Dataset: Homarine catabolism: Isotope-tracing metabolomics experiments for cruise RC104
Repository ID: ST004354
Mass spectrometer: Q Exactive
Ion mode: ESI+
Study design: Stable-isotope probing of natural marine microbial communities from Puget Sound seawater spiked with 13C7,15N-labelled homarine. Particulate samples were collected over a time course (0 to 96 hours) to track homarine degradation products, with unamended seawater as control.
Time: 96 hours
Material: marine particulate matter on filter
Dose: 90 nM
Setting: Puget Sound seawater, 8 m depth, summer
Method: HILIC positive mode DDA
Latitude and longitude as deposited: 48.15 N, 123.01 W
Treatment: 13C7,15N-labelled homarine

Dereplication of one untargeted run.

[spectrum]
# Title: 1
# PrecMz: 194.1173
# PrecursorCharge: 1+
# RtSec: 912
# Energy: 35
58.0658=11 C3H8N+
59.0499=4 C3H7O+
71.0735=10
72.0814=100 C4H10N+
84.0812=3
107.0492=4
123.0112=29
135.0440=47 C8H7O2+ loss of C3H9N
141.0214=4
147.0803=7 C10H11O+ loss of CH5NO
149.0596=5 C9H9O2+ loss of C2H7N
171.0621=3
181.1602=2
194.1175=100 C11H16NO2+ (precursor)
Assignment: Ion formula C11H16NO2+; adduct and structure open. Confidence 1.00.

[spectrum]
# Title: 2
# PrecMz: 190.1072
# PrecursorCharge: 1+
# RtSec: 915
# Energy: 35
66.0158=3
70.0658=3
98.0604=32 C5H8NO+ loss of C3H8O3
116.0708=100 C5H10NO2+ loss of C3H6O2
149.0232=7
190.1073=37 C8H16NO4+ (precursor)
Assignment: Ion formula C8H16NO4+; adduct and structure open. Confidence 1.00.

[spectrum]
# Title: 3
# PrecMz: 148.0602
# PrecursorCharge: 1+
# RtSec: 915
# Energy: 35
56.0502=4
58.0725=2
58.0843=2
60.9076=2
67.9375=2
72.8778=2
72.8940=2
72.9734=2
75.9996=2
84.0449=100 C4H6NO+ loss of CH2O2 + H2O
88.0397=18 C3H6NO2+ loss of C2H4O2
102.0553=36 C4H8NO2+ loss of CH2O2
130.0500=32 C5H8NO3+ loss of H2O
148.0603=9 C5H10NO4+ (precursor)
Assignment: Best structure, with high confidence: glutamic acid, NC(CCC(=O)O)C(=O)O (C5H9NO4, [M+H]+). Class: Carboxylic acids and derivatives. Confidence 0.92.
Candidates for C5H9NO4 [M+H]+, with the chance of each: glutamic acid, NC(CCC(=O)O)C(=O)O, p=0.92; something else, p=0.08

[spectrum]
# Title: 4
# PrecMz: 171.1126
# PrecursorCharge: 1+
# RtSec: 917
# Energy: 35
55.0548=1
67.0251=1
72.0450=16 C3H6NO+ loss of C5H9NO
75.8749=1
80.9091=1
83.0862=4 C6H11+ loss of C2H4N2O2
89.0714=23 C3H9N2O+ loss of C5H6O
90.9364=1
97.0651=1
100.1123=3 C6H14N+ loss of C2HNO2
125.1074=58 C7H13N2+ loss of CH2O2
142.1461=1
148.9435=1
153.1023=1
154.0863=2
171.1126=100 C8H15N2O2+ (precursor)
Assignment: Likely formula C8H14N2O2 ([M+H]+, ion C8H15N2O2+). Class: Carboxylic acids and derivatives. Confidence 0.84.

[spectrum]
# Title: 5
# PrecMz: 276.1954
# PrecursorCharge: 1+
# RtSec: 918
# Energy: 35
57.0706=14 C4H9+
161.0960=13 C11H13O+
163.1116=4
173.1324=1
175.1116=1
177.1273=10 C12H17O+ loss of C5H9NO
178.1228=3
203.1064=4
217.1587=7 C15H21O+ loss of C2H5NO
218.9431=2
220.1329=6 C13H18NO2+ loss of C4H8
231.1741=2
233.1898=15 C16H25O+ loss of HNCO
234.1850=100 C15H24NO+ loss of C2H2O
259.1693=4
276.1956=34 C17H26NO2+ (precursor)
Assignment: Ion formula C17H26NO2+; adduct and structure open. Confidence 0.93.
Candidates for C17H25NO2 [M+H]+, with the chance of each: CC(C)(C)c1cc(C2CC(=O)N2)cc(C(C)(C)C)c1O (in silico), p=0.10; 3-(3,5-ditert-butyl-2-hydroxyphenyl)prop-2-enamide, CC(C)(C)c1cc(C=CC(N)=O)c(O)c(C(C)(C)C)c1, p=0.03; something else, p=0.87
